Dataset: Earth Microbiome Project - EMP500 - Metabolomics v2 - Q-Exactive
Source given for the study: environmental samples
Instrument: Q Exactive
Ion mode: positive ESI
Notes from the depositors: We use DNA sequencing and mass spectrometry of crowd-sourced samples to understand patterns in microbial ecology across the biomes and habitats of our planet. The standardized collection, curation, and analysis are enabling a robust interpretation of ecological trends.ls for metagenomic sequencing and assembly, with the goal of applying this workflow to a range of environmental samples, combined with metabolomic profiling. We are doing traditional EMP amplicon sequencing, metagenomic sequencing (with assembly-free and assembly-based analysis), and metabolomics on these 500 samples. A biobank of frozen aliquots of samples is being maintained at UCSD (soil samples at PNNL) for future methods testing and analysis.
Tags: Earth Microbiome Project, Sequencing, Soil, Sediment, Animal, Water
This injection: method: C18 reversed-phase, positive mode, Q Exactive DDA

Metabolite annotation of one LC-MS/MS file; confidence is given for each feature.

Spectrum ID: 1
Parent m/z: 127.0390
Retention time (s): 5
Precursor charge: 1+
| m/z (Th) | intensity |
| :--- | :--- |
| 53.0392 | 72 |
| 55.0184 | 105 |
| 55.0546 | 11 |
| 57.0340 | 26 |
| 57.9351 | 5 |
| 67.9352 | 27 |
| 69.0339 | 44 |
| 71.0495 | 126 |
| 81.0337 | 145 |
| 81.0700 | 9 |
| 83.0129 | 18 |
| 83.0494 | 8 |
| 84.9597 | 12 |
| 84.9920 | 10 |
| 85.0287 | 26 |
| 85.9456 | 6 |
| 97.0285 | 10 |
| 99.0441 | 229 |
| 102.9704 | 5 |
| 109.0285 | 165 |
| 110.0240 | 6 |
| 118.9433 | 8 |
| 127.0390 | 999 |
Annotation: Ion formula C6H7O3+; adduct and structure open. Likely class: Pyrans.
Peak assignments: m/z 127.0390 precursor | m/z 109.0285 C6H5O2+ loss of H2O | m/z 99.0441 C5H7O2+ loss of CO | m/z 97.0285 C5H5O2+ loss of CH2O | m/z 85.0287 C4H5O2+ loss of C2H2O | m/z 84.9920 C3HO3+ loss of C3H6 | m/z 83.0129 C4H3O2+ loss of C2H4O | m/z 81.0337 C5H5O+ loss of CH2O2 | m/z 71.0495 C4H7O+ loss of C2O2 | m/z 69.0339 C4H5O+ loss of C2H2O2 | m/z 57.0340 C3H5O+ loss of C3H2O2 | m/z 55.0546 C4H7+ loss of C2O3 | m/z 55.0184 C3H3O+ loss of C3H4O2 | m/z 53.0392 C4H5+ loss of C2H2O3

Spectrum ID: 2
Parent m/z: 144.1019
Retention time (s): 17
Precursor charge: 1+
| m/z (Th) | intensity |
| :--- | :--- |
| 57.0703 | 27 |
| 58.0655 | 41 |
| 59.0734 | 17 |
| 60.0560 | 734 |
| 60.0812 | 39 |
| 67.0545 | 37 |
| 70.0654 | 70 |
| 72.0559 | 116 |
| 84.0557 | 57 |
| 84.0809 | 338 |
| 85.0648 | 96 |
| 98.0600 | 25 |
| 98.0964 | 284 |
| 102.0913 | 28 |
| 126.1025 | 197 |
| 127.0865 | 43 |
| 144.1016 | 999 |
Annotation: Ion formula C7H14NO2+; adduct and structure open.
Peak assignments: m/z 144.1016 precursor | m/z 98.0964 C6H12N+ loss of CH2O2 | m/z 85.0648 C5H9O+ loss of C2H5NO | m/z 84.0809 C5H10N+ loss of C2H4O2 | m/z 70.0654 C4H8N+ loss of C3H6O2 | m/z 67.0545 C5H7+ loss of C2H7NO2 | m/z 60.0812 C3H10N+ loss of C4H4O2 | m/z 58.0655 C3H8N+ loss of C4H6O2

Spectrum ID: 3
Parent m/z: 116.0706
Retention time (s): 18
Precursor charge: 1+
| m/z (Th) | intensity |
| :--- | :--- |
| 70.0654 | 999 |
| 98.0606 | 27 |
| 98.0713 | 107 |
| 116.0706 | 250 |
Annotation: Ion formula C5H10NO2+; adduct and structure open. Likely class: Carboxylic acids and derivatives. Possibly formed in the source.
Peak assignments: m/z 116.0706 precursor | m/z 70.0654 C4H8N+ loss of CH2O2

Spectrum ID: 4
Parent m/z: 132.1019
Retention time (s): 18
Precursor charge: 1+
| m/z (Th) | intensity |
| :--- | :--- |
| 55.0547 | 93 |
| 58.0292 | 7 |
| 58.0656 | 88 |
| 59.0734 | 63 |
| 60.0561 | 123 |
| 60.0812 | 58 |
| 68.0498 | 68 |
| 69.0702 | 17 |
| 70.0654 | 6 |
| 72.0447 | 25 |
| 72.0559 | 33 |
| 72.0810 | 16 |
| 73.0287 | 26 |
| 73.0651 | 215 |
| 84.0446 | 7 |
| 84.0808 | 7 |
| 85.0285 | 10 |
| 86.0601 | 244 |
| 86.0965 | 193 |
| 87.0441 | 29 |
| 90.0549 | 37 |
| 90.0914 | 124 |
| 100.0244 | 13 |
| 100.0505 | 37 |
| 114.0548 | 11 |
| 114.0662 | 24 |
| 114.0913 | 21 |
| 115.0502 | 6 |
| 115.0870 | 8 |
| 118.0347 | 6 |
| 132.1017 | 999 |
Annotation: Ion C6H14NO2+, likely [M+H]+ of C6H13NO2; structure open.
Peak assignments: m/z 132.1017 precursor | m/z 114.0913 C6H12NO+ loss of H2O | m/z 90.0914 C4H12NO+ loss of C2H2O | m/z 90.0549 C3H8NO2+ loss of C3H6 | m/z 87.0441 C4H7O2+ loss of C2H7N | m/z 86.0965 C5H12N+ loss of CH2O2 | m/z 86.0601 C4H8NO+ loss of C2H6O | m/z 73.0651 C4H9O+ loss of C2H5NO | m/z 73.0287 C3H5O2+ loss of C3H9N | m/z 72.0810 C4H10N+ loss of C2H4O2 | m/z 72.0447 C3H6NO+ loss of C3H8O | m/z 69.0702 C5H9+ loss of CH5NO2 | m/z 68.0498 C4H6N+ loss of C2H8O2 | m/z 60.0812 C3H10N+ loss of C3H4O2 | m/z 58.0656 C3H8N+ loss of C3H6O2 | m/z 55.0547 C4H7+ loss of C2H7NO2
Candidates for C6H13NO2 [M+H]+, with the chance of each: Leucine, CC(C)CC(N)C(=O)O (0.23) | other (0.77)

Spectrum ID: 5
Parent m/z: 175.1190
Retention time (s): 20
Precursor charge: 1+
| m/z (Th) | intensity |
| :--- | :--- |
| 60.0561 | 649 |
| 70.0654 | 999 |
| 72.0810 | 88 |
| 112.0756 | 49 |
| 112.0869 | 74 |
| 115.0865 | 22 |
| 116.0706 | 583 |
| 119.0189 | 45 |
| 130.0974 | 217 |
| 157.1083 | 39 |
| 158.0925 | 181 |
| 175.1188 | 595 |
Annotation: Level 2: Arginine | C6H14N4O2 | [M+H]+ | NC(N)=NCCCC(N)C(=O)O Regioisomers cannot be ruled out by MS2. Class: Organic acids and derivatives > Carboxylic acids and derivatives.
Peak assignments: m/z 175.1188 precursor | m/z 158.0925 C6H12N3O2+ loss of NH3 | m/z 157.1083 C6H13N4O+ loss of H2O | m/z 130.0974 C5H12N3O+ loss of CH3NO | m/z 116.0706 C5H10NO2+ (*CCCC(N)C(=O)O) | m/z 115.0865 C5H11N2O+ loss of CH4N2O | m/z 112.0869 C5H10N3+ loss of CH5NO2 | m/z 72.0810 C4H10N+ loss of C2H5N3O2 | m/z 70.0654 C4H8N+ loss of C2H7N3O2

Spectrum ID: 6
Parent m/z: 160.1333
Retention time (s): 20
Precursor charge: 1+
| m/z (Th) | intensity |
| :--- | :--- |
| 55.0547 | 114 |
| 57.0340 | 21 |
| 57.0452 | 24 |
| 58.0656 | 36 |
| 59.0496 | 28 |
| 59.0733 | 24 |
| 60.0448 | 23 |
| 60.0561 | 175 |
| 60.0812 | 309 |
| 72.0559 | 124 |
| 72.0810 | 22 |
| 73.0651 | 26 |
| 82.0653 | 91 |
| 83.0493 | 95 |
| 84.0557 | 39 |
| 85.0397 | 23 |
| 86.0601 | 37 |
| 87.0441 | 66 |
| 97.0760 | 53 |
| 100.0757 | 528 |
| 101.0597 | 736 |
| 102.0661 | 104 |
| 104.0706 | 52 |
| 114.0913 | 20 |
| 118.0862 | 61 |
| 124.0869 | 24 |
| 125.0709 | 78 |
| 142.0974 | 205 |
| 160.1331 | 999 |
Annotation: Ion formula C8H18NO2+; adduct and structure open. Likely class: Carboxylic acids and derivatives.
Peak assignments: m/z 160.1331 precursor | m/z 118.0862 C5H12NO2+ loss of C3H6 | m/z 104.0706 C4H10NO2+ loss of C4H8 | m/z 101.0597 C5H9O2+ loss of C3H9N | m/z 100.0757 C5H10NO+ loss of C3H8O | m/z 87.0441 C4H7O2+ loss of C4H11N | m/z 86.0601 C4H8NO+ loss of C4H10O | m/z 83.0493 C5H7O+ loss of C3H11NO | m/z 82.0653 C5H8N+ loss of C3H10O2 | m/z 60.0812 C3H10N+ loss of C5H8O2 | m/z 58.0656 C3H8N+ loss of C5H10O2 | m/z 55.0547 C4H7+ loss of C4H11NO2

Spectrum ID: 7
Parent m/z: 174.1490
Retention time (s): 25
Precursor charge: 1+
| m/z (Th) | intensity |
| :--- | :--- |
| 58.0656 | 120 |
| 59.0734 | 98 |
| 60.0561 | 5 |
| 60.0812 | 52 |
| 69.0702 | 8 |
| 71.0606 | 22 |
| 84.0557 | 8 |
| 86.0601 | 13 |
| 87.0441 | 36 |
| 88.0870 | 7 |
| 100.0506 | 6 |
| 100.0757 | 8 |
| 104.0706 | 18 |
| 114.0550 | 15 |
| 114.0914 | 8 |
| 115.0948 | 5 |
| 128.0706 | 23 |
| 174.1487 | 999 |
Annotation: Ion formula C9H20NO2+; adduct and structure open.
Peak assignments: m/z 174.1487 precursor | m/z 114.0914 C6H12NO+ loss of C3H8O | m/z 104.0706 C4H10NO2+ loss of C5H10 | m/z 100.0757 C5H10NO+ loss of C4H10O | m/z 87.0441 C4H7O2+ loss of C5H13N | m/z 86.0601 C4H8NO+ loss of C5H12O | m/z 69.0702 C5H9+ loss of C4H11NO2 | m/z 60.0812 C3H10N+ loss of C6H10O2 | m/z 58.0656 C3H8N+ loss of C6H12O2

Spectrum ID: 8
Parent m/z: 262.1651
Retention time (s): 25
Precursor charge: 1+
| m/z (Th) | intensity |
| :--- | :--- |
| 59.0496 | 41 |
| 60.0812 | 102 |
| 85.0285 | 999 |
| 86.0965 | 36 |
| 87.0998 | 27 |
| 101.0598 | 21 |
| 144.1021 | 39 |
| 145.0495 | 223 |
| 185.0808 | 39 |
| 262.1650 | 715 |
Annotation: Lipid: CAR 5:0;O (C12H23NO5, [M+H]+). The places of the oxygens and of any double bond are not determined.
Peak assignments: m/z 262.1650 precursor | m/z 145.0495 C6H9O4+ loss of C6H15NO | m/z 85.0285 C4H5O2+ loss of C8H19NO3 | m/z 60.0812 C3H10N+ | m/z 59.0496 C3H7O+

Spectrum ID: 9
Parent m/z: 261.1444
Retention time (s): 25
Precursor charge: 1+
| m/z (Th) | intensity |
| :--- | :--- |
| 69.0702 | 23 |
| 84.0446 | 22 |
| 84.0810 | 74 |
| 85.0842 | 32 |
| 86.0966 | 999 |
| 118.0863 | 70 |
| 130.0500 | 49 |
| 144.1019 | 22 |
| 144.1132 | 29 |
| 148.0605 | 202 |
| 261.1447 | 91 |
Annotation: [M+H]+, C11H20N2O5, CC(C)CC(N)C(=O)NC(CCC(=O)O)C(=O)O, Leu-Glu [level 2] Isomers are not excluded. Compound class: Carboxylic acids and derivatives.
Peak assignments: m/z 261.1447 precursor | m/z 148.0605 C5H10NO4+ loss of C6H11NO | m/z 130.0500 C5H8NO3+ loss of C6H13NO2 | m/z 118.0863 C5H12NO2+ loss of C6H9NO3 | m/z 86.0966 C5H12N+ loss of C6H9NO5 | m/z 84.0810 C5H10N+ loss of C6H11NO5 | m/z 84.0446 C4H6NO+ loss of C7H15NO4 | m/z 69.0702 C5H9+ loss of C6H12N2O5

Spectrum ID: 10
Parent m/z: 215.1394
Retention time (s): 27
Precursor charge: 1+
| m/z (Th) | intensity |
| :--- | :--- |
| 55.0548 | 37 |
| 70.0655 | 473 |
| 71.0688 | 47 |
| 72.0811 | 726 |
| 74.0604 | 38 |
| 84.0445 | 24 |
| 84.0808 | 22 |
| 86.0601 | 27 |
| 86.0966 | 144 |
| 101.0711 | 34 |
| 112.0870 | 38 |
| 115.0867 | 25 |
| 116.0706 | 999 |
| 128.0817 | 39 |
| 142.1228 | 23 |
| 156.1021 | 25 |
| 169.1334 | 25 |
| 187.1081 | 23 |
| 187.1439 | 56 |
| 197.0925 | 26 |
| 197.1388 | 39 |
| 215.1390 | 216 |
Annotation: Formula C10H18N2O3, ion [M+H]+. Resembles Valylproline (CC(C)C(N)C(=O)N1CCCC1C(=O)O) but not peak for peak; possibly an isomer. (Carboxylic acids and derivatives).
Peak assignments: m/z 215.1390 precursor | m/z 116.0706 C5H10NO2+ loss of C5H9NO | m/z 86.0966 C5H12N+ loss of C5H7NO3 | m/z 84.0808 C5H10N+ loss of C5H9NO3 | m/z 84.0445 C4H6NO+ loss of C6H13NO2 | m/z 74.0604 C3H8NO+ loss of C7H11NO2 | m/z 72.0811 C4H10N+ loss of C6H9NO3 | m/z 70.0655 C4H8N+ loss of C6H11NO3 | m/z 55.0548 C4H7+ loss of C6H12N2O3

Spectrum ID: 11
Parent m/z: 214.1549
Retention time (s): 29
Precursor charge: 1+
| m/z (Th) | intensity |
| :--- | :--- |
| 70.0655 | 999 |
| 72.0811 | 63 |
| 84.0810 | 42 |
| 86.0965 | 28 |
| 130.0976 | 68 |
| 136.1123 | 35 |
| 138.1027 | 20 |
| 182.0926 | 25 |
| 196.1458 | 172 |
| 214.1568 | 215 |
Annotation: Ion formula C10H20N3O2+; adduct and structure open.
Peak assignments: m/z 214.1568 precursor | m/z 130.0976 C5H12N3O+ loss of C5H8O | m/z 84.0810 C5H10N+ loss of C5H10N2O2 | m/z 72.0811 C4H10N+ loss of C6H10N2O2 | m/z 70.0655 C4H8N+ loss of C6H12N2O2

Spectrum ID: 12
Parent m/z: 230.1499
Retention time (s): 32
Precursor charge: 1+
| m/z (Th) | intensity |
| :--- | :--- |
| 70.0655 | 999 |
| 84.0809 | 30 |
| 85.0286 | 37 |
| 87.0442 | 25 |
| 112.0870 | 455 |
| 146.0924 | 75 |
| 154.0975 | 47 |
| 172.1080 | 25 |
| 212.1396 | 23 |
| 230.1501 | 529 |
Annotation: Ion formula C10H20N3O3+; adduct and structure open.
Peak assignments: m/z 230.1501 precursor | m/z 154.0975 C7H12N3O+ loss of C3H8O2 | m/z 146.0924 C5H12N3O2+ loss of C5H8O | m/z 112.0870 C5H10N3+ loss of C5H10O3 | m/z 70.0655 C4H8N+ loss of C6H12N2O3

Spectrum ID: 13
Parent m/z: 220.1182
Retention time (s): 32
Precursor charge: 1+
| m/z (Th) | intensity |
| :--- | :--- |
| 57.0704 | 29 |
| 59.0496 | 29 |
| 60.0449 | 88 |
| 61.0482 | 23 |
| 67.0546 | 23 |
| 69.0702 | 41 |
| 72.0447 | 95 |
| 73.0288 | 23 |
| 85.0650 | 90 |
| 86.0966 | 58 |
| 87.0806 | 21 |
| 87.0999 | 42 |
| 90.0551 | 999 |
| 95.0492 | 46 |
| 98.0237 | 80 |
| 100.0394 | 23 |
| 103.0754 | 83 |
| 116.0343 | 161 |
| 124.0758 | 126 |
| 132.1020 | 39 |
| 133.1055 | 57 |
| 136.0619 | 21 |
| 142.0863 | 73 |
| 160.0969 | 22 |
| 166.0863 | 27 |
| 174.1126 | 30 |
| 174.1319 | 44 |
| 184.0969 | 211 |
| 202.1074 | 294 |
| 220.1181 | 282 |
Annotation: [M+H]+ of pantothenic acid (C9H17NO5); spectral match. CC(C)(CO)C(O)C(=O)NCCC(=O)O. Belongs to Organic oxygen compounds / Organooxygen compounds.
Peak assignments: m/z 220.1181 precursor | m/z 202.1074 C9H16NO4+ loss of H2O | m/z 184.0969 C9H14NO3+ loss of 2 H2O | m/z 174.1126 C8H16NO3+ loss of CH2O2 | m/z 166.0863 C9H12NO2+ loss of 3 H2O | m/z 160.0969 C7H14NO3+ (*CNC(=O)C(O)C(C)(C)CO) | m/z 142.0863 C7H12NO2+ loss of C2H6O3 | m/z 124.0758 C7H10NO+ loss of C2H8O4 | m/z 116.0343 C4H6NO3+ (*C(=O)NCCC(=O)O) | m/z 103.0754 C5H11O2+ (*C(O)C(C)(C)CO) | m/z 100.0394 C4H6NO2+ loss of C5H12O3 | m/z 98.0237 C4H4NO2+ loss of C5H14O3 | m/z 95.0492 C6H7O+ loss of C3H11NO4 | m/z 90.0551 C3H8NO2+ loss of C6H10O3 | m/z 87.0806 C5H11O+ loss of C4H7NO4 | m/z 86.0966 C5H12N+ loss of C4H6O5 | m/z 85.0650 C5H9O+ loss of C4H9NO4 | m/z 73.0288 C3H5O2+ loss of C6H13NO3 | m/z 72.0447 C3H6NO+ loss of C6H12O4 | m/z 69.0702 C5H9+ loss of C4H9NO5 | m/z 67.0546 C5H7+ loss of C4H11NO5 | m/z 59.0496 C3H7O+ loss of C6H11NO4 | m/z 57.0704 C4H9+ loss of C5H9NO5

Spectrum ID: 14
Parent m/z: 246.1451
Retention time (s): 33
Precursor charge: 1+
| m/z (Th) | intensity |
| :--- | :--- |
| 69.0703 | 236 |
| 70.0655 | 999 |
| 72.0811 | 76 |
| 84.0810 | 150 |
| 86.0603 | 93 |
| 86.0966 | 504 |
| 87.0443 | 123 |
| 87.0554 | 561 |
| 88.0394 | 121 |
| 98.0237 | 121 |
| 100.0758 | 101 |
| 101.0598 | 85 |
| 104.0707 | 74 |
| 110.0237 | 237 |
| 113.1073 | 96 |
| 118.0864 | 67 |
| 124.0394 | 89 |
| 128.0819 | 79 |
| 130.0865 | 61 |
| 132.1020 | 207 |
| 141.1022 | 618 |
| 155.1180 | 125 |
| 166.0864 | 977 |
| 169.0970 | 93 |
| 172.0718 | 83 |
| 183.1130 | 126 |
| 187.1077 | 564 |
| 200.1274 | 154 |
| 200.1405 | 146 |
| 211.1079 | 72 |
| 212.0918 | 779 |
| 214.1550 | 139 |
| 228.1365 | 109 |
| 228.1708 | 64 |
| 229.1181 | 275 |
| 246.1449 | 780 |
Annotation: Ion C10H20N3O4+, likely [M+H]+ of C10H19N3O4; structure open. Likely class: Carboxylic acids and derivatives.
Peak assignments: m/z 246.1449 precursor | m/z 229.1181 C10H17N2O4+ loss of NH3 | m/z 211.1079 C10H15N2O3+ loss of H2O + NH3 | m/z 187.1077 C8H15N2O3+ loss of C2H5NO | m/z 183.1130 C9H15N2O2+ loss of CH5NO2 | m/z 172.0718 C6H10N3O3+ loss of C4H10O | m/z 169.0970 C8H13N2O2+ loss of C2H7NO2 | m/z 166.0864 C9H12NO2+ loss of CH8N2O2 | m/z 155.1180 C8H15N2O+ loss of C2H5NO3 | m/z 141.1022 C7H13N2O+ loss of C3H7NO3 | m/z 132.1020 C6H14NO2+ loss of C4H6N2O2 | m/z 130.0865 C6H12NO2+ loss of C4H8N2O2 | m/z 128.0819 C5H10N3O+ loss of C5H10O3 | m/z 124.0394 C6H6NO2+ loss of C4H14N2O2 | m/z 118.0864 C5H12NO2+ loss of C5H8N2O2 | m/z 113.1073 C6H13N2+ loss of C4H7NO4 | m/z 110.0237 C5H4NO2+ loss of C5H16N2O2 | m/z 104.0707 C4H10NO2+ loss of C6H10N2O2 | m/z 101.0598 C5H9O2+ loss of C5H11N3O2 | m/z 100.0758 C5H10NO+ loss of C5H10N2O3 | m/z 98.0237 C4H4NO2+ loss of C6H16N2O2 | m/z 88.0394 C3H6NO2+ loss of C7H14N2O2 | m/z 87.0554 C3H7N2O+ loss of C7H13NO3 | m/z 87.0443 C4H7O2+ loss of C6H13N3O2 | m/z 86.0966 C5H12N+ loss of C5H8N2O4 | m/z 86.0603 C4H8NO+ loss of C6H12N2O3 | m/z 84.0810 C5H10N+ loss of C5H10N2O4 | m/z 72.0811 C4H10N+ loss of C6H10N2O4 | m/z 70.0655 C4H8N+ loss of C6H12N2O4 | m/z 69.0703 C5H9+ loss of C5H11N3O4
Candidates for C10H19N3O4 [M+H]+, with the chance of each: Asparaginyl-Isoleucine, CCC(C)C(NC(=O)C(N)CC(N)=O)C(=O)O (0.18) | Asn-Leu, CC(C)CC(NC(=O)C(N)CC(N)=O)C(=O)O (0.04) | other (0.78)

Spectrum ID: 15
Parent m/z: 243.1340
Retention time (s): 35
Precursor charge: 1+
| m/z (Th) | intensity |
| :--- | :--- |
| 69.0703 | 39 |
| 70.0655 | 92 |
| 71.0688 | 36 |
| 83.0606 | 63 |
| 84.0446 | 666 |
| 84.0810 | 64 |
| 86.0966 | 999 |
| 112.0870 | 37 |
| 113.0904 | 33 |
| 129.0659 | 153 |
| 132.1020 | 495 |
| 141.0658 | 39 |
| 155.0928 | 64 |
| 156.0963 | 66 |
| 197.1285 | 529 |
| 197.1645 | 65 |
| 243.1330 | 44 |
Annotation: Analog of Pyroglutamylvaline (CC(C)C(NC(=O)C1CCC(=O)N1)C(=O)O); mass difference +14.0157, +CH2. So [M+H]+ of C11H18N2O4. Probably one more CH2 (methylated form or homolog); the site is not known. Treat the relationship as a lead only.
Peak assignments: m/z 243.1330 precursor | m/z 197.1285 C10H17N2O2+ loss of CH2O2 | m/z 132.1020 C6H14NO2+ loss of C5H5NO2 | m/z 129.0659 C5H9N2O2+ loss of C6H10O2 | m/z 86.0966 C5H12N+ loss of C6H7NO4 | m/z 84.0810 C5H10N+ loss of C6H9NO4 | m/z 84.0446 C4H6NO+ loss of C7H13NO3 | m/z 70.0655 C4H8N+ loss of C7H11NO4 | m/z 69.0703 C5H9+ loss of C6H10N2O4

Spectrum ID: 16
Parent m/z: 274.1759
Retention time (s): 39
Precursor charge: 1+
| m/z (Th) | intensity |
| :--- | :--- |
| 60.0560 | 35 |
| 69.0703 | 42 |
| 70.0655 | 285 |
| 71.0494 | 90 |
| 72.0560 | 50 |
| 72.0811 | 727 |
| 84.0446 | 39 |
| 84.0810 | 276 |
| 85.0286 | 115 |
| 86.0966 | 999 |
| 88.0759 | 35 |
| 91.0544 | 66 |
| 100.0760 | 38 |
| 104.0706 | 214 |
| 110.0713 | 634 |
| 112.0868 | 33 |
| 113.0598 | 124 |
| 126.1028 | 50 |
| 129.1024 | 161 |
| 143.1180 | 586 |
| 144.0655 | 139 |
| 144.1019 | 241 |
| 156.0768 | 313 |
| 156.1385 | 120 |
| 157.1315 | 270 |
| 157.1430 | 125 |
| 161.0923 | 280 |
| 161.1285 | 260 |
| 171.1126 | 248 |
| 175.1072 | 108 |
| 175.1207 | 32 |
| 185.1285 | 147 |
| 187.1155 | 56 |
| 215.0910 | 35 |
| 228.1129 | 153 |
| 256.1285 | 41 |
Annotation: Ion C12H24N3O4+, likely [M+H]+ of C12H23N3O4; structure open.
Peak assignments: m/z 185.1285 C9H17N2O2+ loss of C3H7NO2 | m/z 175.1072 C7H15N2O3+ loss of C5H9NO | m/z 171.1126 C8H15N2O2+ loss of C4H9NO2 | m/z 161.1285 C7H17N2O2+ loss of C5H7NO2 | m/z 161.0923 C6H13N2O3+ loss of C6H11NO | m/z 156.1385 C9H18NO+ loss of C3H6N2O3 | m/z 156.0768 C6H10N3O2+ loss of C6H14O2 | m/z 144.1019 C7H14NO2+ loss of C5H10N2O2 | m/z 144.0655 C6H10NO3+ loss of C6H14N2O | m/z 143.1180 C7H15N2O+ loss of C5H9NO3 | m/z 129.1024 C6H13N2O+ loss of C6H11NO3 | m/z 126.1028 C6H12N3+ loss of C6H12O4 | m/z 113.0598 C6H9O2+ loss of C6H15N3O2 | m/z 110.0713 C5H8N3+ loss of C7H16O4 | m/z 104.0706 C4H10NO2+ loss of C8H14N2O2 | m/z 91.0544 C7H7+ loss of C5H17N3O4 | m/z 86.0966 C5H12N+ loss of C7H12N2O4 | m/z 85.0286 C4H5O2+ loss of C8H19N3O2 | m/z 84.0810 C5H10N+ loss of C7H14N2O4 | m/z 72.0811 C4H10N+ | m/z 71.0494 C4H7O+ | m/z 70.0655 C4H8N+ | m/z 69.0703 C5H9+

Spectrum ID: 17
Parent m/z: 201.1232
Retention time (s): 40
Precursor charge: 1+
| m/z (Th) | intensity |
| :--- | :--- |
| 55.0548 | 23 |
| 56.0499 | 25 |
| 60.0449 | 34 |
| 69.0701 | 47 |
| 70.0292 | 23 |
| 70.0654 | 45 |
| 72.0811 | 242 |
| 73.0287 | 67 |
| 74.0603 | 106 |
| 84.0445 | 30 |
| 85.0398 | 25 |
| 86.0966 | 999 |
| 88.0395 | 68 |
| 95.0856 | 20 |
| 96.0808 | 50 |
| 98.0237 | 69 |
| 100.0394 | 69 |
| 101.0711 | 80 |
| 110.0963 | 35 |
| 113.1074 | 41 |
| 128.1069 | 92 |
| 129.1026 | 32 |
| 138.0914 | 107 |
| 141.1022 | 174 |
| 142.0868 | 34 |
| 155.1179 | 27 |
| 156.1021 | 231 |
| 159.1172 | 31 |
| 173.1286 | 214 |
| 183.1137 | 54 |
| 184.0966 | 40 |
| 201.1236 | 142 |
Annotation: Ion formula C9H17N2O3+; adduct and structure open.
Peak assignments: m/z 201.1236 precursor | m/z 184.0966 C9H14NO3+ loss of NH3 | m/z 183.1137 C9H15N2O2+ loss of H2O | m/z 173.1286 C8H17N2O2+ loss of CO | m/z 156.1021 C8H14NO2+ loss of CH3NO | m/z 141.1022 C7H13N2O+ loss of C2H4O2 | m/z 138.0914 C8H12NO+ loss of CH5NO2 | m/z 128.1069 C7H14NO+ loss of C2H3NO2 | m/z 113.1074 C6H13N2+ loss of C3H4O3 | m/z 101.0711 C4H9N2O+ loss of C5H8O2 | m/z 100.0394 C4H6NO2+ loss of C5H11NO | m/z 98.0237 C4H4NO2+ loss of C5H13NO | m/z 96.0808 C6H10N+ loss of C3H7NO3 | m/z 88.0395 C3H6NO2+ loss of C6H11NO | m/z 86.0966 C5H12N+ loss of C4H5NO3 | m/z 74.0603 C3H8NO+ loss of C6H9NO2 | m/z 73.0287 C3H5O2+ loss of C6H12N2O | m/z 72.0811 C4H10N+ loss of C5H7NO3 | m/z 70.0654 C4H8N+ loss of C5H9NO3 | m/z 69.0701 C5H9+ loss of C4H8N2O3
Candidates for C9H16N2O3 [M+H]+, with the chance of each: CC(C)CC1N=C(O)C(CO)N=C1O (0.08) | Cyclo-(Ile-Ser), CCC(C)C1NC(=O)C(CO)NC1=O (0.03) | other (0.89)

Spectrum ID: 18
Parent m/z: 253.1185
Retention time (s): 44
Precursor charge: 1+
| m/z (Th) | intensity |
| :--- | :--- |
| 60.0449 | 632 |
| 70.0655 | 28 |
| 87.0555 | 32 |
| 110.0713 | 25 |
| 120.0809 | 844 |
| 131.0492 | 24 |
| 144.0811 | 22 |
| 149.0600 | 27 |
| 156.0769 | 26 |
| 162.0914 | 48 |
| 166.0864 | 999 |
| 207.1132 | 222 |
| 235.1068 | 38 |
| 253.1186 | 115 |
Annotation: Tentative: Ser-phe (C12H16N2O4, [M+H]+), NC(CO)C(=O)NC(Cc1ccccc1)C(=O)O, or a close isomer. Belongs to Organic acids and derivatives > Carboxylic acids and derivatives.
Peak assignments: m/z 253.1186 precursor | m/z 235.1068 C12H15N2O3+ loss of H2O | m/z 207.1132 C11H15N2O2+ loss of CH2O2 | m/z 166.0864 C9H12NO2+ loss of C3H5NO2 | m/z 162.0914 C10H12NO+ loss of C2H5NO3 | m/z 149.0600 C9H9O2+ loss of C3H8N2O2 | m/z 144.0811 C10H10N+ loss of C2H7NO4 | m/z 131.0492 C9H7O+ loss of C3H10N2O3 | m/z 120.0809 C8H10N+ loss of C4H7NO4 | m/z 87.0555 C3H7N2O+ loss of C9H10O3 | m/z 70.0655 C4H8N+ loss of C8H9NO4 | m/z 60.0449 C2H6NO+ loss of C10H11NO3
